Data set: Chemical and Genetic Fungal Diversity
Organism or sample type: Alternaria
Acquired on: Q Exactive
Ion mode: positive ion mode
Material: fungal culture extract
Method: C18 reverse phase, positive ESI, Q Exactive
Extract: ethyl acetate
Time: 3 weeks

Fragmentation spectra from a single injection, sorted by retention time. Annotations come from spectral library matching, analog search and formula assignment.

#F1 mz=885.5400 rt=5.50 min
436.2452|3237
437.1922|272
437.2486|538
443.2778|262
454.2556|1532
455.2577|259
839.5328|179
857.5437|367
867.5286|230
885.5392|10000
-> Unassigned.

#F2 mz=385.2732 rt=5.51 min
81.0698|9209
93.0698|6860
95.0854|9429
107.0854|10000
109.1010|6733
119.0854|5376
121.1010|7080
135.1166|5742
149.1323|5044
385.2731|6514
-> Ion formula C25H37O3+; adduct and structure open. Likely class: Prenol lipids. Estimated probability 1.00.
Assigned peaks: 81.0698 C6H9+; 93.0698 C7H9+; 95.0854 C7H11+; 107.0854 C8H11+; 109.1010 C8H13+; 119.0854 C9H11+; 135.1166 C10H15+; 149.1323 C11H17+; 385.2731 C25H37O3+ precursor

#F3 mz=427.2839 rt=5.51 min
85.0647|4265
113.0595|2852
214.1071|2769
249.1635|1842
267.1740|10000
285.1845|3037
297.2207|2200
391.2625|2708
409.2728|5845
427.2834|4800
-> Ion formula C27H39O4+; adduct and structure open. Likely class: Steroids and steroid derivatives. Estimated probability 0.99.
Assigned peaks: 85.0647 C5H9O+; 113.0595 C6H9O2+; 249.1635 C19H21+; 267.1740 C19H23O+; 285.1845 C19H25O2+; 297.2207 C21H29O+; 391.2625 C27H35O2+ loss of 2 H2O; 409.2728 C27H37O3+ loss of H2O; 427.2834 C27H39O4+ precursor

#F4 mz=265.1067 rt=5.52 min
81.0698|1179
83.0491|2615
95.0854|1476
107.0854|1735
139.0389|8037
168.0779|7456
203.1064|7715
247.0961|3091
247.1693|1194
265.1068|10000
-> Ion formula C14H17O5+; adduct and structure open. Estimated probability 1.00.
Assigned peaks: 81.0698 C6H9+; 83.0491 C5H7O+; 95.0854 C7H11+; 107.0854 C8H11+; 139.0389 C7H7O3+; 168.0779 C9H12O3+•; 203.1064 C13H15O2+ loss of CH2O3; 247.0961 C14H15O4+ loss of H2O; 265.1068 C14H17O5+ precursor

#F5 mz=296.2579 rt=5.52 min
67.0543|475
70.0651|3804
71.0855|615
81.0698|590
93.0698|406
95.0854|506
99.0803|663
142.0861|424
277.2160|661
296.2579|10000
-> Ion formula C18H34NO2+; adduct and structure open. Estimated probability 1.00.
Assigned peaks: 67.0543 C5H7+; 71.0855 C5H11+; 81.0698 C6H9+; 93.0698 C7H9+; 95.0854 C7H11+; 99.0803 C6H11O+; 296.2579 C18H34NO2+ precursor

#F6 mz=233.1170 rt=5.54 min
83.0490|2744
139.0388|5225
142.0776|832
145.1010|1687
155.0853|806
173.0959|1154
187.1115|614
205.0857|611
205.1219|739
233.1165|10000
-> Ion formula C14H17O3+; adduct and structure open. Likely class: Pyrans. Estimated probability 1.00.
Assigned peaks: 83.0490 C5H7O+; 139.0388 C7H7O3+ loss of C7H10; 142.0776 C11H10+•; 145.1010 C11H13+ loss of C3H4O3; 155.0853 C12H11+ loss of C2H6O3; 173.0959 C12H13O+ loss of C2H4O2; 187.1115 C13H15O+ loss of CH2O2; 205.0857 C12H13O3+ loss of C2H4; 205.1219 C13H17O2+ loss of CO; 233.1165 C14H17O3+ precursor

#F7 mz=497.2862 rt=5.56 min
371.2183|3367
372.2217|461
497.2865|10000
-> C28H42NaO6+; most likely C28H42O6 as [M+Na]+. No structure assigned. Estimated probability 0.97.
Assigned peaks: 371.2183 C21H32NaO4+; 497.2865 C28H42NaO6+ precursor

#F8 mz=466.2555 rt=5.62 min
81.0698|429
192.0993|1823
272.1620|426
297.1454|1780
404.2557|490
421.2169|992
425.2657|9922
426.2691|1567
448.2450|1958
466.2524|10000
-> No confident match or formula.

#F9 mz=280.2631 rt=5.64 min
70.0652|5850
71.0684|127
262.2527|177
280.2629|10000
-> Ion formula C18H34NO+; adduct and structure open. Estimated probability 0.99.
Assigned peaks: 70.0652 C4H8N+; 280.2629 C18H34NO+ precursor

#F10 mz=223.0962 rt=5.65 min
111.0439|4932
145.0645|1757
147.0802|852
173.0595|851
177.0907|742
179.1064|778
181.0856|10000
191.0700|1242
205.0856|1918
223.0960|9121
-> Ion formula C12H15O4+; adduct and structure open. Estimated probability 1.00.
Assigned peaks: 111.0439 C6H7O2+; 145.0645 C10H9O+ loss of C2H6O3; 147.0802 C10H11O+ loss of C2H4O3; 173.0595 C11H9O2+ loss of CH6O2; 177.0907 C11H13O2+ loss of CH2O2; 179.1064 C11H15O2+ loss of CO2; 181.0856 C10H13O3+ loss of C2H2O; 191.0700 C11H11O3+ loss of CH4O; 205.0856 C12H13O3+ loss of H2O; 223.0960 C12H15O4+ precursor

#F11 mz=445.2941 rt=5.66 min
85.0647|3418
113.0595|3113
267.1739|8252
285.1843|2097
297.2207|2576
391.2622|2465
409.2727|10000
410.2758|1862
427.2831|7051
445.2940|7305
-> Ion formula C27H41O5+; adduct and structure open. Estimated probability 1.00.
Assigned peaks: 85.0647 C5H9O+; 113.0595 C6H9O2+; 267.1739 C19H23O+; 285.1843 C19H25O2+; 297.2207 C21H29O+; 391.2622 C27H35O2+ loss of 3 H2O; 409.2727 C27H37O3+ loss of 2 H2O; 427.2831 C27H39O4+ loss of H2O; 445.2940 C27H41O5+ precursor

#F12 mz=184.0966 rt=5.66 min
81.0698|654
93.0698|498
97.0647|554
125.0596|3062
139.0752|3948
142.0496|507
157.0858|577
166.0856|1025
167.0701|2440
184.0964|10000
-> C9H14NO3+; most likely C9H13NO3 as [M+H]+. No structure assigned. Estimated probability 0.93.
Candidates for C9H13NO3 [M+H]+, with the chance of each: 20% 3-Aipta, CC(=O)C1=C(O)C(C(C)C)NC1=O; 80% something else
Assigned peaks: 81.0698 C6H9+; 93.0698 C7H9+ loss of C2H5NO3; 97.0647 C6H9O+ loss of C3H5NO2; 125.0596 C7H9O2+ loss of C2H5NO; 139.0752 C8H11O2+ loss of CH3NO; 142.0496 C6H8NO3+ loss of C3H6; 157.0858 C8H13O3+ loss of HCN; 166.0856 C9H12NO2+ loss of H2O; 167.0701 C9H11O3+ loss of NH3; 184.0964 C9H14NO3+ precursor

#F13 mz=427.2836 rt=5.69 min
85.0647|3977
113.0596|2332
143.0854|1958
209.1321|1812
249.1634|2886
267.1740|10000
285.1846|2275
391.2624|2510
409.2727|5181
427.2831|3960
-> Ion formula C27H39O4+; adduct and structure open. Likely class: Steroids and steroid derivatives. Estimated probability 0.99.
Assigned peaks: 85.0647 C5H9O+; 113.0596 C6H9O2+; 143.0854 C11H11+; 209.1321 C16H17+; 249.1634 C19H21+; 267.1740 C19H23O+; 285.1846 C19H25O2+; 391.2624 C27H35O2+ loss of 2 H2O; 409.2727 C27H37O3+ loss of H2O; 427.2831 C27H39O4+ precursor

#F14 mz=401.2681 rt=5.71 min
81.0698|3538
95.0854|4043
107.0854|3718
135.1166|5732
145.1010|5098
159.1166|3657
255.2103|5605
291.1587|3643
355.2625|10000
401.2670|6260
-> Ion formula C25H37O4+; adduct and structure open. Estimated probability 1.00.
Assigned peaks: 81.0698 C6H9+; 95.0854 C7H11+; 107.0854 C8H11+; 135.1166 C10H15+; 145.1010 C11H13+; 159.1166 C12H15+; 255.2103 C19H27+; 291.1587 C17H23O4+; 355.2625 C24H35O2+ loss of CH2O2; 401.2670 C25H37O4+ precursor

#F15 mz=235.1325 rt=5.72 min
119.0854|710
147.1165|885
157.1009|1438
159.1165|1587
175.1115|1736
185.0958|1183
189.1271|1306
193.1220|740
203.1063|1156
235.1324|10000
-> Ion formula C14H19O3+; adduct and structure open. Likely class: Pyrans. Estimated probability 1.00.
Assigned peaks: 119.0854 C9H11+; 147.1165 C11H15+ loss of C3H4O3; 157.1009 C12H13+ loss of C2H6O3; 159.1165 C12H15+ loss of C2H4O3; 175.1115 C12H15O+ loss of C2H4O2; 185.0958 C13H13O+ loss of CH6O2; 189.1271 C13H17O+ loss of CH2O2; 193.1220 C12H17O2+ loss of C2H2O; 203.1063 C13H15O2+ loss of CH4O; 235.1324 C14H19O3+ precursor

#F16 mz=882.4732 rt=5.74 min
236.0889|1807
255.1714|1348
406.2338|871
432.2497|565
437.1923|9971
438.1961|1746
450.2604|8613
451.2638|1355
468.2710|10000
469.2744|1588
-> Unassigned.

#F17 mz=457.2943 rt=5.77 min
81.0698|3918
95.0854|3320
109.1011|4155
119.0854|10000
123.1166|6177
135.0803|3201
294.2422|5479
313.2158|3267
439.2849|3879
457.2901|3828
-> Ion formula C28H41O5+; adduct and structure open. Estimated probability 0.99.
Assigned peaks: 81.0698 C6H9+; 95.0854 C7H11+; 109.1011 C8H13+; 119.0854 C9H11+; 123.1166 C9H15+; 135.0803 C9H11O+; 313.2158 C21H29O2+; 439.2849 C28H39O4+ loss of H2O; 457.2901 C28H41O5+ precursor

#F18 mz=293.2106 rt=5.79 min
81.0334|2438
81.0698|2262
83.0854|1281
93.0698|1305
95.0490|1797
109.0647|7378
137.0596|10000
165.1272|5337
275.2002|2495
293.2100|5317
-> Ion formula C18H29O3+; adduct and structure open. Estimated probability 0.99.
Assigned peaks: 81.0334 C5H5O+; 81.0698 C6H9+; 83.0854 C6H11+; 93.0698 C7H9+; 95.0490 C6H7O+; 109.0647 C7H9O+; 137.0596 C8H9O2+; 165.1272 C11H17O+; 275.2002 C18H27O2+ loss of H2O; 293.2100 C18H29O3+ precursor

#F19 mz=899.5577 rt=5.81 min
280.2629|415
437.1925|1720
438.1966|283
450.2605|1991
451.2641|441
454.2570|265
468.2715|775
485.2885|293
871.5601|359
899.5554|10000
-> Unassigned.

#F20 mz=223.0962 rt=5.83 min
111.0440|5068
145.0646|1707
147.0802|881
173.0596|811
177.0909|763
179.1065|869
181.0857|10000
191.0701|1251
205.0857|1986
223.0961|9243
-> Ion formula C12H15O4+; adduct and structure open. Estimated probability 1.00.
Assigned peaks: 111.0440 C6H7O2+; 145.0646 C10H9O+ loss of C2H6O3; 147.0802 C10H11O+ loss of C2H4O3; 173.0596 C11H9O2+ loss of CH6O2; 177.0909 C11H13O2+ loss of CH2O2; 179.1065 C11H15O2+ loss of CO2; 181.0857 C10H13O3+ loss of C2H2O; 191.0701 C11H11O3+ loss of CH4O; 205.0857 C12H13O3+ loss of H2O; 223.0961 C12H15O4+ precursor

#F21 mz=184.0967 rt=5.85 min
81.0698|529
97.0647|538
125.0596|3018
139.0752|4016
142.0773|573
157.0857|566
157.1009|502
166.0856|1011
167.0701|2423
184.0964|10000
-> Ion formula C9H14NO3+; adduct and structure open. Estimated probability 1.00.
Assigned peaks: 81.0698 C6H9+; 97.0647 C6H9O+ loss of C3H5NO2; 125.0596 C7H9O2+ loss of C2H5NO; 139.0752 C8H11O2+ loss of CH3NO; 157.0857 C8H13O3+ loss of HCN; 166.0856 C9H12NO2+ loss of H2O; 167.0701 C9H11O3+ loss of NH3; 184.0964 C9H14NO3+ precursor

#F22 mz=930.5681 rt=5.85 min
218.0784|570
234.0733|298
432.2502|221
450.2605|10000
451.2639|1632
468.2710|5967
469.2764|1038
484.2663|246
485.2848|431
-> Not annotated.

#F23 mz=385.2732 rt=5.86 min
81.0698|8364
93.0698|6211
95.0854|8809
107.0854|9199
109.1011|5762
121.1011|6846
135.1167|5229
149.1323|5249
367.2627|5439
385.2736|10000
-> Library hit: terpestacin; C25H38O4; [M+H-H2O]+; CC1=CCC2(C)C(=O)C(O)=C(C(C)CO)C2CC=C(C)C(O)CCC(C)=CCC1. (Organooxygen compounds).
Assigned peaks: 81.0698 C6H9+; 93.0698 C7H9+; 95.0854 C7H11+; 107.0854 C8H11+; 109.1011 C8H13+; 135.1167 C10H15+; 149.1323 C11H17+; 367.2627 C25H35O2+ loss of H2O; 385.2736 C25H37O3+ precursor

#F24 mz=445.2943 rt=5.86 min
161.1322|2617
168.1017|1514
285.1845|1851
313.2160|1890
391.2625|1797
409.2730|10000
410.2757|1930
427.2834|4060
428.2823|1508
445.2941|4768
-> Ion formula C27H41O5+; adduct and structure open. Estimated probability 0.99.
Assigned peaks: 161.1322 C12H17+; 285.1845 C19H25O2+; 313.2160 C21H29O2+; 391.2625 C27H35O2+ loss of 3 H2O; 409.2730 C27H37O3+ loss of 2 H2O; 427.2834 C27H39O4+ loss of H2O; 445.2941 C27H41O5+ precursor

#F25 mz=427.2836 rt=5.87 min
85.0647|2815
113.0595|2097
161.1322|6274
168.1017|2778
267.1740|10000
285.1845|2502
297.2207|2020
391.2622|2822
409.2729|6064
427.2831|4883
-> Ion formula C27H39O4+; adduct and structure open. Estimated probability 0.96.
Assigned peaks: 85.0647 C5H9O+; 113.0595 C6H9O2+; 161.1322 C12H17+; 267.1740 C19H23O+; 285.1845 C19H25O2+; 297.2207 C21H29O+; 391.2622 C27H35O2+ loss of 2 H2O; 409.2729 C27H37O3+ loss of H2O; 427.2831 C27H39O4+ precursor

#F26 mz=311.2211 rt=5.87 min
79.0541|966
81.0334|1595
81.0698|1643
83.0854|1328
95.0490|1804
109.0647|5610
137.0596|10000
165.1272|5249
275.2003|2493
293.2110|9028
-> Ion formula C18H31O4+; adduct and structure open. Estimated probability 1.00.
Assigned peaks: 79.0541 C6H7+; 81.0334 C5H5O+; 81.0698 C6H9+; 83.0854 C6H11+; 95.0490 C6H7O+; 109.0647 C7H9O+; 137.0596 C8H9O2+; 165.1272 C11H17O+; 275.2003 C18H27O2+ loss of 2 H2O; 293.2110 C18H29O3+ loss of H2O

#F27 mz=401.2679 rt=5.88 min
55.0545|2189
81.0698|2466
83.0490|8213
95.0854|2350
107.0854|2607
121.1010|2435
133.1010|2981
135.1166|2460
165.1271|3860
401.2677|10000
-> Ion formula C25H37O4+; adduct and structure open. Likely class: Prenol lipids. Estimated probability 1.00.
Assigned peaks: 55.0545 C4H7+; 81.0698 C6H9+; 83.0490 C5H7O+; 95.0854 C7H11+; 107.0854 C8H11+; 133.1010 C10H13+; 135.1166 C10H15+; 165.1271 C11H17O+; 401.2677 C25H37O4+ precursor

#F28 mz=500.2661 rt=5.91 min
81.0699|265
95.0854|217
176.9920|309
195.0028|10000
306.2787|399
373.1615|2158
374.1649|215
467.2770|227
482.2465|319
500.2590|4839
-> No annotation.

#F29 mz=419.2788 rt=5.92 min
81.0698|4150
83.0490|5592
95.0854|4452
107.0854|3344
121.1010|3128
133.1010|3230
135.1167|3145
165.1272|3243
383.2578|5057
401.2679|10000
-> C25H39O5+; most likely C25H38O5 as [M+H]+. No structure assigned. Estimated probability 0.85.
Assigned peaks: 81.0698 C6H9+; 83.0490 C5H7O+; 95.0854 C7H11+; 107.0854 C8H11+; 133.1010 C10H13+; 135.1167 C10H15+; 165.1272 C11H17O+; 383.2578 C25H35O3+ loss of 2 H2O; 401.2679 C25H37O4+ loss of H2O

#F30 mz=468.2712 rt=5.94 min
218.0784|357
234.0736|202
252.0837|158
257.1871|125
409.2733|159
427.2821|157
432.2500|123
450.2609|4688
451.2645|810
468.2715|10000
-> Ion formula probably C26H39NNaO5+. Estimated probability 0.90.
Assigned peaks: 218.0784 C10H13NNaO3+; 234.0736 C10H13NNaO4+; 450.2609 C26H37NNaO4+ loss of H2O; 468.2715 C26H39NNaO5+ precursor

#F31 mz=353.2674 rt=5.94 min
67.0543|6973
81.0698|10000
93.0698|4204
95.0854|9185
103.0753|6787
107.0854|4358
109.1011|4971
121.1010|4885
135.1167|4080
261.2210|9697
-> [M+H]+ of MG 18:3, C21H36O4. Estimated probability 0.93.
Assigned peaks: 67.0543 C5H7+; 81.0698 C6H9+; 93.0698 C7H9+; 95.0854 C7H11+; 103.0753 C5H11O2+; 107.0854 C8H11+; 109.1011 C8H13+; 135.1167 C10H15+; 261.2210 C18H29O+ loss of C3H8O3

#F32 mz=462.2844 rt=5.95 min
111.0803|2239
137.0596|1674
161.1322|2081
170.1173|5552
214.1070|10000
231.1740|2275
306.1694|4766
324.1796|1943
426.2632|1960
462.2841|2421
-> Ion formula C26H40NO6+; adduct and structure open. Estimated probability 1.00.
Assigned peaks: 111.0803 C7H11O+; 137.0596 C8H9O2+; 161.1322 C12H17+; 170.1173 C9H16NO2+; 214.1070 C10H16NO4+; 231.1740 C16H23O+; 306.1694 C17H24NO4+; 324.1796 C17H26NO5+; 426.2632 C26H36NO4+ loss of 2 H2O; 462.2841 C26H40NO6+ precursor

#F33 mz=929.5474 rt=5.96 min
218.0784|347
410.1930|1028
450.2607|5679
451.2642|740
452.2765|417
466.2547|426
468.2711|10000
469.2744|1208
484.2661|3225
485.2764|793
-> No annotation.

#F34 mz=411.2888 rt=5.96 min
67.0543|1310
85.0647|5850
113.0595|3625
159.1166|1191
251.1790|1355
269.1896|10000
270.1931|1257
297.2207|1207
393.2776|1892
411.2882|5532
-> Ion formula C27H39O3+; adduct and structure open. Likely class: Steroids and steroid derivatives. Estimated probability 1.00.
Assigned peaks: 67.0543 C5H7+; 85.0647 C5H9O+; 113.0595 C6H9O2+; 159.1166 C12H15+; 251.1790 C19H23+; 269.1896 C19H25O+; 297.2207 C21H29O+; 393.2776 C27H37O2+ loss of H2O; 411.2882 C27H39O3+ precursor

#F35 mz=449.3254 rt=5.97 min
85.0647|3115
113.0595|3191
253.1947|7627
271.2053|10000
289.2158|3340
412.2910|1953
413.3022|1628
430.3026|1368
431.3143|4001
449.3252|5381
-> C27H45O5+; most likely C27H44O5 as [M+H]+. No structure assigned. Likely class: Steroids and steroid derivatives. Estimated probability 0.96.
Assigned peaks: 85.0647 C5H9O+; 113.0595 C6H9O2+; 271.2053 C19H27O+; 289.2158 C19H29O2+; 431.3143 C27H43O4+ loss of H2O; 449.3252 C27H45O5+ precursor

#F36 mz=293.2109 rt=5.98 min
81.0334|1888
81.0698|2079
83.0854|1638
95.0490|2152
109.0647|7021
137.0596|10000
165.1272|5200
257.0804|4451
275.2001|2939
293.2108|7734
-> Ion formula C18H29O3+; adduct and structure open. Estimated probability 0.99.
Assigned peaks: 81.0334 C5H5O+; 81.0698 C6H9+; 83.0854 C6H11+; 95.0490 C6H7O+; 109.0647 C7H9O+; 137.0596 C8H9O2+; 165.1272 C11H17O+; 275.2001 C18H27O2+ loss of H2O; 293.2108 C18H29O3+ precursor

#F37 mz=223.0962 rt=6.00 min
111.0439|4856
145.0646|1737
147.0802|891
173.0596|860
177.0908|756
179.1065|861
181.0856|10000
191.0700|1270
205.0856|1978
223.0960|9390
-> Ion formula C12H15O4+; adduct and structure open. Estimated probability 1.00.
Assigned peaks: 111.0439 C6H7O2+; 145.0646 C10H9O+ loss of C2H6O3; 147.0802 C10H11O+ loss of C2H4O3; 173.0596 C11H9O2+ loss of CH6O2; 177.0908 C11H13O2+ loss of CH2O2; 179.1065 C11H15O2+ loss of CO2; 181.0856 C10H13O3+ loss of C2H2O; 191.0700 C11H11O3+ loss of CH4O; 205.0856 C12H13O3+ loss of H2O; 223.0960 C12H15O4+ precursor

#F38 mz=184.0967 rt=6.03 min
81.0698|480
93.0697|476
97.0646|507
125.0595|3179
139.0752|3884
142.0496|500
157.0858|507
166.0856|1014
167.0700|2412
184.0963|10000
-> C9H14NO3+; most likely C9H13NO3 as [M+H]+. No structure assigned. Estimated probability 0.93.
Candidates for C9H13NO3 [M+H]+, with the chance of each: 20% 3-Aipta, CC(=O)C1=C(O)C(C(C)C)NC1=O; 80% something else
Assigned peaks: 81.0698 C6H9+; 93.0697 C7H9+ loss of C2H5NO3; 97.0646 C6H9O+ loss of C3H5NO2; 125.0595 C7H9O2+ loss of C2H5NO; 139.0752 C8H11O2+ loss of CH3NO; 142.0496 C6H8NO3+ loss of C3H6; 157.0858 C8H13O3+ loss of HCN; 166.0856 C9H12NO2+ loss of H2O; 167.0700 C9H11O3+ loss of NH3; 184.0963 C9H14NO3+ precursor
